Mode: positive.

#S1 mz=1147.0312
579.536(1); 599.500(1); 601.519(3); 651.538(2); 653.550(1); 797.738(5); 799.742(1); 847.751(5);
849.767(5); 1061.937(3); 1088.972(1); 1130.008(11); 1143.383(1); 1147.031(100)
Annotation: Assigned ions: 1130.008 C75H133O6+, 849.767 C57H101O4+, 847.751 C57H99O4+, 797.738 C53H97O4+, 653.550 C43H73O4+, 651.538 C43H71O4+. Ion formula C75H136NO6+; adduct and structure open. Estimated probability 0.92. Observed at 725 s.

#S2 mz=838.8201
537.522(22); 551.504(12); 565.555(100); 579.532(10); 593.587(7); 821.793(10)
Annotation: Peaks explained: 821.793 C53H105O5+, 593.587 C39H77O3+, 565.555 C37H73O3+. Tentative composition C53H108NO5+. Observed at 671 s.

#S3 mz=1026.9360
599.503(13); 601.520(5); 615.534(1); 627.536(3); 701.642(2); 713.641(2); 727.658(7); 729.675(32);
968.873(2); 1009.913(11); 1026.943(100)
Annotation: Likely formula C66H120O6 ([M+NH4]+, ion C66H124NO6+). Estimated probability 0.93. Observed at 690 s.

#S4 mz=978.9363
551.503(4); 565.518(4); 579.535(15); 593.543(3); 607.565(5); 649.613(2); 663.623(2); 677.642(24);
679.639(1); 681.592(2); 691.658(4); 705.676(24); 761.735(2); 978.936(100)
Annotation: Fragments: 705.676 C46H89O4+, 677.642 C44H85O4+, 607.565 C39H75O4+, 579.535 C37H71O4+. [M+NH4]+ of TG 59:0, C62H120O6 (rule-based lipid annotation). Observed at 719 s.

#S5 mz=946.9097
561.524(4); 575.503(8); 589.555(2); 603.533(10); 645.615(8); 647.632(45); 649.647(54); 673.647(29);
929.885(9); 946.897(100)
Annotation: Fragments: 673.647 C45H85O3+, 649.647 C43H85O3+, 647.632 C43H83O3+, 589.555 C39H73O3+, 561.524 C37H69O3+. Tentative composition C61H120NO5+. Observed at 707 s.

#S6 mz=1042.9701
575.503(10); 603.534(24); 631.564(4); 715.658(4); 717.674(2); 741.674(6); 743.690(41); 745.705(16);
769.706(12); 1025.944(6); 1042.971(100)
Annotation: Main product ions: 745.705 C49H93O4+, 743.690 C49H91O4+, 603.534 C39H71O4+. Tentative composition C67H128NO6+. Observed at 710 s.

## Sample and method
Source given for the study: Homo sapiens/Rattus norvegicus
Study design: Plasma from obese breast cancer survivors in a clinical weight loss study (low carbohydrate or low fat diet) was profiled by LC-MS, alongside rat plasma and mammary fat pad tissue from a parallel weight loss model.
Method: QTOF positive mode
Title: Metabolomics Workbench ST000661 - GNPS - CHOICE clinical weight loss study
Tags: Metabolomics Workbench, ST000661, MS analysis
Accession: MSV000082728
